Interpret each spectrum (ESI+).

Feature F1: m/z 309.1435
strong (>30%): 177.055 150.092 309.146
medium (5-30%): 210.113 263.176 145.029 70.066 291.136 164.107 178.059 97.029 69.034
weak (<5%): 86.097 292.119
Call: The ion is C15H21N2O5+. Observed at 6.6 min.
Peak assignments: 69.034 C4H5O+; 70.066 C4H8N+; 86.097 C5H12N+; 97.029 C5H5O2+; 145.029 C9H5O2+; 150.092 C9H12NO+; 164.107 C10H14NO+; 177.055 C10H9O3+; 210.113 C11H16NO3+ (loss of C4H5NO2); 291.136 C15H19N2O4+ (loss of H2O); 292.119 C15H18NO5+ (loss of NH3); 309.146 precursor

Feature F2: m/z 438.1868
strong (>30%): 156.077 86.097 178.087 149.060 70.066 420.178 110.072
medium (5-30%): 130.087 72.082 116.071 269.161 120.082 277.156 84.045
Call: Ion formula probably C20H28N3O8+. This ion alone may not settle the call. Observed at 6.6 min.
Peak assignments: 70.066 C4H8N+; 72.082 C4H10N+; 84.045 C4H6NO+; 86.097 C5H12N+; 110.072 C5H8N3+; 116.071 C5H10NO2+; 120.082 C8H10N+; 130.087 C6H12NO2+; 149.060 C9H9O2+; 156.077 C6H10N3O2+; 178.087 C10H12NO2+; 277.156 C15H21N2O3+; 420.178 C20H26N3O7+ (loss of H2O)

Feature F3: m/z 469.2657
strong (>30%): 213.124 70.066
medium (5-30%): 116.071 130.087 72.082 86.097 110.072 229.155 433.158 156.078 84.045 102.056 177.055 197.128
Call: C22H37N4O7+; most likely C22H36N4O7 as [M+H]+. No structure assigned. Observed at 6.6 min.
Peak assignments: 70.066 C4H8N+; 72.082 C4H10N+; 84.045 C4H6NO+; 86.097 C5H12N+; 102.056 C4H8NO2+; 110.072 C5H8N3+; 116.071 C5H10NO2+; 130.087 C6H12NO2+; 156.078 C6H10N3O2+; 177.055 C10H9O3+; 197.128 C10H17N2O2+; 213.124 C10H17N2O3+; 229.155 C11H21N2O3+

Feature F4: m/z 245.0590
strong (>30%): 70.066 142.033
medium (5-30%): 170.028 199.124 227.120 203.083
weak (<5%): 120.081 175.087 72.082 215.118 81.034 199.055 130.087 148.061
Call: Ion formula probably C9H13N2O4S+. Observed at 6.6 min.
Peak assignments: 70.066 C4H8N+; 72.082 C4H10N+; 120.081 C8H10N+; 142.033 C6H8NOS+; 170.028 C7H8NO2S+ (loss of C2H5NO2)

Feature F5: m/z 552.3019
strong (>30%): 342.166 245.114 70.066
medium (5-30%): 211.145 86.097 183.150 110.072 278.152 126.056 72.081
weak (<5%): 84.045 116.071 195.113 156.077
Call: C26H42N5O8+; most likely C26H41N5O8 as [M+H]+. No structure assigned. Likely class: Polypeptides. Observed at 6.6 min.
Peak assignments: 70.066 C4H8N+; 72.081 C4H10N+; 84.045 C4H6NO+; 86.097 C5H12N+; 110.072 C5H8N3+; 116.071 C5H10NO2+; 126.056 C6H8NO2+; 156.077 C6H10N3O2+; 183.150 C10H19N2O+; 195.113 C10H15N2O2+; 211.145 C11H19N2O2+; 245.114 C10H17N2O5+; 278.152 C14H20N3O3+; 342.166 C15H24N3O6+

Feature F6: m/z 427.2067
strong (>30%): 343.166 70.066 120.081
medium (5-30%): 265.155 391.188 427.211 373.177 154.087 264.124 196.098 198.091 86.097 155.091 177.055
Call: C20H31N2O8+; most likely C20H30N2O8 as [M+H]+. No structure assigned. Likely class: Carboxylic acids and derivatives. Observed at 6.6 min.
Peak assignments: 70.066 C4H8N+; 86.097 C5H12N+; 120.081 C8H10N+; 154.087 C8H12NO2+; 177.055 C10H9O3+; 196.098 C10H14NO3+; 198.091 C13H12NO+; 264.124 C14H18NO4+; 265.155 C14H21N2O3+; 343.166 C19H23N2O4+ (loss of CH8O4); 373.177 C20H25N2O5+ (loss of 3 H2O); 391.188 C20H27N2O6+ (loss of 2 H2O); 427.211 precursor
Chance of each structure for C20H30N2O8 [M+H]+: CC(C)C(NC(=O)C(Cc1ccccc1)NCC(=O)C(O)C(O)C(O)CO)C(=O)O (in silico): 13%; something else: 87%

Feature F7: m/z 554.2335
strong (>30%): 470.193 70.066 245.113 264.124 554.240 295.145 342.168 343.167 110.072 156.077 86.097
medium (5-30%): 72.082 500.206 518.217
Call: C25H36N3O11+; most likely C25H35N3O11 as [M+H]+. No structure assigned. Observed at 6.6 min.
Peak assignments: 70.066 C4H8N+; 72.082 C4H10N+; 86.097 C5H12N+; 110.072 C5H8N3+; 156.077 C6H10N3O2+; 264.124 C14H18NO4+; 295.145 C18H19N2O2+; 342.168 C15H24N3O6+; 343.167 C19H23N2O4+; 470.193 C24H28N3O7+ (loss of CH8O4); 500.206 C25H30N3O8+ (loss of 3 H2O); 518.217 C25H32N3O9+ (loss of 2 H2O); 554.240 precursor

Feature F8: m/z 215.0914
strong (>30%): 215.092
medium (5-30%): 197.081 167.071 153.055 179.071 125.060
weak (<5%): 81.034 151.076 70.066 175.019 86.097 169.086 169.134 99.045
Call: C10H15O5+; most likely C10H14O5 as [M+H]+. No structure assigned. Observed at 6.6 min.
Peak assignments: 81.034 C5H5O+; 125.060 C7H9O2+ (loss of C3H6O3); 151.076 C9H11O2+ (loss of CH2O2 + H2O); 153.055 C8H9O3+ (loss of C2H6O2); 167.071 C9H11O3+ (loss of CH4O2); 169.086 C9H13O3+ (loss of CH2O2); 179.071 C10H11O3+ (loss of 2 H2O); 197.081 C10H13O4+ (loss of H2O); 215.092 precursor

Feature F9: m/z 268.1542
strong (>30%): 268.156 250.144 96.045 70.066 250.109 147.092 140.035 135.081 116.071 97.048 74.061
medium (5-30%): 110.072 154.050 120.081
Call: Ion formula probably C14H22NO4+. Observed at 6.6 min.
Peak assignments: 70.066 C4H8N+; 74.061 C3H8NO+; 96.045 C5H6NO+; 116.071 C5H10NO2+; 120.081 C8H10N+; 135.081 C9H11O+; 140.035 C6H6NO3+; 154.050 C7H8NO3+; 250.144 C14H20NO3+ (loss of H2O); 268.156 precursor

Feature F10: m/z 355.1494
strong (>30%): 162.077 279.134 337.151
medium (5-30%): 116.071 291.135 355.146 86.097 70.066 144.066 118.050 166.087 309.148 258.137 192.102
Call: C16H23N2O7+; most likely C16H22N2O7 as [M+H]+. No structure assigned. Likely class: Carboxylic acids and derivatives. Observed at 6.6 min.
Peak assignments: 70.066 C4H8N+; 86.097 C5H12N+; 116.071 C5H10NO2+; 118.050 C4H8NO3+; 144.066 C6H10NO3+; 162.077 C6H12NO4+; 166.087 C9H12NO2+; 192.102 C11H14NO2+; 279.134 C14H19N2O4+ (loss of C2H4O3); 291.135 C15H19N2O4+ (loss of CH2O2 + H2O)

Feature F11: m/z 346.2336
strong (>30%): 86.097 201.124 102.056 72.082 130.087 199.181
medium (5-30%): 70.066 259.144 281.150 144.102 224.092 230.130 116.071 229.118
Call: C16H32N3O5+; most likely C16H31N3O5 as [M+H]+. No structure assigned. Observed at 6.6 min.
Peak assignments: 70.066 C4H8N+; 72.082 C4H10N+; 86.097 C5H12N+; 102.056 C4H8NO2+; 116.071 C5H10NO2+; 130.087 C6H12NO2+; 144.102 C7H14NO2+; 199.181 C11H23N2O+; 201.124 C9H17N2O3+; 230.130 C13H16N3O+

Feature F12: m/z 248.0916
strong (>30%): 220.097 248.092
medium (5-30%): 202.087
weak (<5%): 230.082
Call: The ion is C13H14NO4+. Observed at 6.7 min.
Peak assignments: 202.087 C12H12NO2+ (loss of CH2O2); 220.097 C12H14NO3+ (loss of CO); 248.092 precursor

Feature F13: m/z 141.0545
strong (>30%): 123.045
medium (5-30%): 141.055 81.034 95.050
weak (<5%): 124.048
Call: C7H9O3+; most likely C7H8O3 as [M+H]+. No structure assigned. Observed at 6.7 min.
Peak assignments: 81.034 C5H5O+ (loss of C2H4O2); 95.050 C6H7O+ (loss of CH2O2); 123.045 C7H7O2+ (loss of H2O); 141.055 precursor

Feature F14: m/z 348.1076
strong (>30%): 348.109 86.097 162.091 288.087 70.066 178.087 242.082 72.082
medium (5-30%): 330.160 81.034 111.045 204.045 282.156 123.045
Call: Ion formula probably C17H18NO7+. Observed at 6.7 min.
Peak assignments: 70.066 C4H8N+; 72.082 C4H10N+; 81.034 C5H5O+; 86.097 C5H12N+; 111.045 C6H7O2+; 123.045 C7H7O2+; 162.091 C10H12NO+; 178.087 C10H12NO2+; 242.082 C14H12NO3+; 288.087 C15H14NO5+ (loss of C2H4O2); 348.109 precursor

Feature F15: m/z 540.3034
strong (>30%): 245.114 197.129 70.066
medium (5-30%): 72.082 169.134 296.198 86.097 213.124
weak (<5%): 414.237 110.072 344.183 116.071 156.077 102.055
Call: C25H42N5O8+; most likely C25H41N5O8 as [M+H]+. No structure assigned. Observed at 6.7 min.
Peak assignments: 70.066 C4H8N+; 72.082 C4H10N+; 86.097 C5H12N+; 169.134 C9H17N2O+; 197.129 C10H17N2O2+; 213.124 C10H17N2O3+; 245.114 C10H17N2O5+; 296.198 C15H26N3O3+; 414.237 C18H32N5O6+
Chance of each structure for C25H41N5O8 [M+H]+: CC(C)C(N)C(=O)N1CCCC1C(=O)NC(C(=O)N1CCCC1C(=O)NC(CCC(=O)O)C(=O)O)C(C)C (in silico): 17%; something else: 83%

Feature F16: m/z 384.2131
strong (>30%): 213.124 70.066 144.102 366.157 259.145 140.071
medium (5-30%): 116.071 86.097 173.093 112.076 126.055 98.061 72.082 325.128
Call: C18H30N3O6+; most likely C18H29N3O6 as [M+H]+. No structure assigned. Observed at 6.7 min.
Peak assignments: 70.066 C4H8N+; 72.082 C4H10N+; 86.097 C5H12N+; 98.061 C5H8NO+; 112.076 C6H10NO+; 116.071 C5H10NO2+; 126.055 C6H8NO2+; 140.071 C7H10NO2+; 144.102 C7H14NO2+; 173.093 C7H13N2O3+; 213.124 C10H17N2O3+; 259.145 C15H19N2O2+
Chance of each structure for C18H29N3O6 [M+H]+: CC(O)C(=O)NC(C(=O)N1CCCC1C(=O)N1CCCC1C(=O)O)C(C)C (in silico): 10%; something else: 90%

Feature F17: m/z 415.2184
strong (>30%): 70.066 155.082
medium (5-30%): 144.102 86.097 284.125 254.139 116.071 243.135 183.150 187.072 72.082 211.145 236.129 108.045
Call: C18H31N4O7+; most likely C18H30N4O7 as [M+H]+. No structure assigned. Observed at 6.7 min.
Peak assignments: 70.066 C4H8N+; 72.082 C4H10N+; 86.097 C5H12N+; 108.045 C6H6NO+; 116.071 C5H10NO2+; 144.102 C7H14NO2+; 155.082 C7H11N2O2+; 183.150 C10H19N2O+; 187.072 C7H11N2O4+; 211.145 C11H19N2O2+; 236.129 C13H18NO3+; 243.135 C11H19N2O4+; 254.139 C11H18N4O3+•; 284.125 C12H18N3O5+

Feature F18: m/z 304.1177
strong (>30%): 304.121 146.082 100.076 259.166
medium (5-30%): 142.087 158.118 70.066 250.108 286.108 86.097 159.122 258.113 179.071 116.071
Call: The ion is C16H18NO5+. Observed at 6.7 min.
Peak assignments: 70.066 C4H8N+; 86.097 C5H12N+; 100.076 C5H10NO+; 116.071 C5H10NO2+; 142.087 C7H12NO2+; 146.082 C6H12NO3+; 179.071 C10H11O3+; 250.108 C13H16NO4+ (loss of C3H2O); 258.113 C15H16NO3+ (loss of CH2O2); 286.108 C16H16NO4+ (loss of H2O); 304.121 precursor

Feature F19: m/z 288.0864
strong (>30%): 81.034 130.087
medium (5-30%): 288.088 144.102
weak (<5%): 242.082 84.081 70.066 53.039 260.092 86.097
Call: Ion formula probably C15H14NO5+. Observed at 6.7 min.
Peak assignments: 81.034 C5H5O+; 242.082 C14H12NO3+ (loss of CH2O2); 288.088 precursor

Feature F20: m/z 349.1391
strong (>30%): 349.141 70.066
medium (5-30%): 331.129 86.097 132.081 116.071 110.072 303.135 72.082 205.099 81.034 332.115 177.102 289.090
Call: The ion is C17H21N2O6+. Observed at 6.7 min.
Peak assignments: 70.066 C4H8N+; 72.082 C4H10N+; 81.034 C5H5O+; 86.097 C5H12N+; 116.071 C5H10NO2+; 132.081 C9H10N+; 177.102 C10H13N2O+; 205.099 C11H13N2O2+; 303.135 C16H19N2O4+ (loss of CH2O2); 331.129 C17H19N2O5+ (loss of H2O); 332.115 C17H18NO6+ (loss of NH3); 349.141 precursor

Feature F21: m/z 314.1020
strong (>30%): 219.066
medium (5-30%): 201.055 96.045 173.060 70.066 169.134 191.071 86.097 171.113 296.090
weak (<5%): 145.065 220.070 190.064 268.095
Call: The ion is C17H16NO5+. Observed at 6.7 min.
Peak assignments: 70.066 C4H8N+; 96.045 C5H6NO+; 145.065 C10H9O+; 173.060 C11H9O2+; 191.071 C11H11O3+; 201.055 C12H9O3+; 219.066 C12H11O4+ (loss of C5H5NO)

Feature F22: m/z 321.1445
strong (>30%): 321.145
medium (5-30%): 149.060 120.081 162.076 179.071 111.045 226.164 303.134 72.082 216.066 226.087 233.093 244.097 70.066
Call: Ion formula probably C16H21N2O5+. Observed at 6.7 min.
Peak assignments: 70.066 C4H8N+; 72.082 C4H10N+; 111.045 C6H7O2+; 120.081 C8H10N+; 149.060 C9H9O2+; 162.076 C6H12NO4+; 179.071 C10H11O3+; 216.066 C12H10NO3+; 226.087 C14H12NO2+ (loss of C2H9NO3); 233.093 C12H13N2O3+ (loss of C4H8O2); 244.097 C14H14NO3+ (loss of C2H7NO2); 303.134 C16H19N2O4+ (loss of H2O); 321.145 precursor

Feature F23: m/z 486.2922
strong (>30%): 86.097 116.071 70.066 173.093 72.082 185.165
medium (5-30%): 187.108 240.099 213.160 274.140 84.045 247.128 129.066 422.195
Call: C22H40N5O7+; most likely C22H39N5O7 as [M+H]+. No structure assigned. Likely class: Polypeptides. Observed at 6.7 min.
Peak assignments: 70.066 C4H8N+; 72.082 C4H10N+; 84.045 C4H6NO+; 86.097 C5H12N+; 116.071 C5H10NO2+; 129.066 C5H9N2O2+; 173.093 C7H13N2O3+; 185.165 C10H21N2O+; 187.108 C8H15N2O3+; 213.160 C11H21N2O2+; 240.099 C10H14N3O4+; 274.140 C11H20N3O5+

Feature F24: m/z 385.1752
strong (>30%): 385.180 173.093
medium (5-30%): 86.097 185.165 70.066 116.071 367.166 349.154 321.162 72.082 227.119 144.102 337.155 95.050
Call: No annotation. Observed at 6.7 min.

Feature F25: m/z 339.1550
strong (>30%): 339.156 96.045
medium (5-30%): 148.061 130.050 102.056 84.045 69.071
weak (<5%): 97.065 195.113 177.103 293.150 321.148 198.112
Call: The ion is C16H23N2O6+. Likely class: Carboxylic acids and derivatives. Observed at 6.7 min.
Peak assignments: 69.071 C5H9+; 84.045 C4H6NO+; 96.045 C5H6NO+; 97.065 C6H9O+; 102.056 C4H8NO2+; 130.050 C5H8NO3+; 148.061 C5H10NO4+; 177.103 C10H13N2O+; 195.113 C10H15N2O2+; 293.150 C15H21N2O4+ (loss of CH2O2); 339.156 precursor

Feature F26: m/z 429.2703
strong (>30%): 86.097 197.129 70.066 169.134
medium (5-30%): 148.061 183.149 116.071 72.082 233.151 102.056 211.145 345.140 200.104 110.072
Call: The ion is C20H37N4O6+. Likely class: Polypeptides. Observed at 6.7 min.
Peak assignments: 70.066 C4H8N+; 72.082 C4H10N+; 86.097 C5H12N+; 102.056 C4H8NO2+; 110.072 C5H8N3+; 116.071 C5H10NO2+; 148.061 C5H10NO4+; 169.134 C9H17N2O+; 183.149 C10H19N2O+; 197.129 C10H17N2O2+; 200.104 C8H14N3O3+; 211.145 C11H19N2O2+; 233.151 C10H21N2O4+

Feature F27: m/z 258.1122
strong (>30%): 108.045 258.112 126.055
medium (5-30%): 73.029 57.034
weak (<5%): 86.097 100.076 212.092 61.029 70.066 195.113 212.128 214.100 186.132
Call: The ion is C15H16NO3+. Observed at 6.7 min.
Peak assignments: 57.034 C3H5O+; 73.029 C3H5O2+; 108.045 C6H6NO+; 126.055 C6H8NO2+; 258.112 precursor

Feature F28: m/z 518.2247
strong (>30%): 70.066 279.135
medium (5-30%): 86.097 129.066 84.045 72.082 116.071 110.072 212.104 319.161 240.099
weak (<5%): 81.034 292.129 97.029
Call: C24H32N5O8+; most likely C24H31N5O8 as [M+H]+. No structure assigned. Observed at 6.7 min.
Peak assignments: 70.066 C4H8N+; 72.082 C4H10N+; 81.034 C5H5O+; 84.045 C4H6NO+; 86.097 C5H12N+; 110.072 C5H8N3+; 116.071 C5H10NO2+; 129.066 C5H9N2O2+; 212.104 C9H14N3O3+; 240.099 C10H14N3O4+; 279.135 C14H19N2O4+

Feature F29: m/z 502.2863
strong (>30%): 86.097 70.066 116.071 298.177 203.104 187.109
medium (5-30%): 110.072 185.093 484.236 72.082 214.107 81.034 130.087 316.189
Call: C22H40N5O8+; most likely C22H39N5O8 as [M+H]+. No structure assigned. Observed at 6.7 min.
Peak assignments: 70.066 C4H8N+; 72.082 C4H10N+; 81.034 C5H5O+; 86.097 C5H12N+; 110.072 C5H8N3+; 116.071 C5H10NO2+; 130.087 C6H12NO2+; 185.093 C8H13N2O3+; 187.109 C8H15N2O3+; 203.104 C8H15N2O4+; 298.177 C14H24N3O4+; 316.189 C14H26N3O5+

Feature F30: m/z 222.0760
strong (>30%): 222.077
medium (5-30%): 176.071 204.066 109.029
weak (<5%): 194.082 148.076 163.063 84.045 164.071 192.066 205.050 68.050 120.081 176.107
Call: The ion is C11H12NO4+. Observed at 6.7 min.
Peak assignments: 68.050 C4H6N+; 84.045 C4H6NO+; 109.029 C6H5O2+; 120.081 C8H10N+; 148.076 C9H10NO+ (loss of C2H2O3); 163.063 C9H9NO2+•; 164.071 C9H10NO2+ (loss of C2H2O2); 176.071 C10H10NO2+ (loss of CH2O2); 192.066 C10H10NO3+ (loss of CH2O); 194.082 C10H12NO3+ (loss of CO); 204.066 C11H10NO3+ (loss of H2O); 205.050 C11H9O4+ (loss of NH3); 222.077 precursor

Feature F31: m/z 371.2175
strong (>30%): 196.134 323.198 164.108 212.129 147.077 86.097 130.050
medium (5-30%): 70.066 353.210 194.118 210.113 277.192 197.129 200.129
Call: The ion is C18H31N2O6+. Observed at 6.7 min.
Peak assignments: 70.066 C4H8N+; 86.097 C5H12N+; 130.050 C5H8NO3+; 147.077 C5H11N2O3+; 164.108 C10H14NO+; 194.118 C11H16NO2+; 196.134 C11H18NO2+; 197.129 C10H17N2O2+; 200.129 C10H18NO3+; 210.113 C11H16NO3+; 212.129 C11H18NO3+; 277.192 C16H25N2O2+ (loss of C2H6O4); 323.198 C17H27N2O4+ (loss of CH4O2)

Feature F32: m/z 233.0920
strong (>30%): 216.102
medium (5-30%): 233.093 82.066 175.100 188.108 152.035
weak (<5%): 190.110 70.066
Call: Unknown. Observed at 6.7 min.

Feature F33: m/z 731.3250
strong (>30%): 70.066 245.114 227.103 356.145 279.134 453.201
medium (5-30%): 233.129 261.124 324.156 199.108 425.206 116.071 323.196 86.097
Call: C34H47N6O12+; most likely C34H46N6O12 as [M+H]+. No structure assigned. Likely class: Polypeptides. Observed at 6.8 min.
Peak assignments: 70.066 C4H8N+; 86.097 C5H12N+; 116.071 C5H10NO2+; 199.108 C9H15N2O3+; 227.103 C10H15N2O4+; 233.129 C13H17N2O2+; 245.114 C10H17N2O5+; 261.124 C14H17N2O3+; 279.134 C14H19N2O4+; 324.156 C15H22N3O5+; 356.145 C27H18N+; 425.206 C19H29N4O7+; 453.201 C20H29N4O8+

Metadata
Source given for the study: cereal vinegar sediment (food)
Mass spectrometer: Q Exactive HF-X
Extract: 80% methanol
Material: cereal vinegar sediment
Method: positive mode, HSS T3, Q Exactive HF-X
Study: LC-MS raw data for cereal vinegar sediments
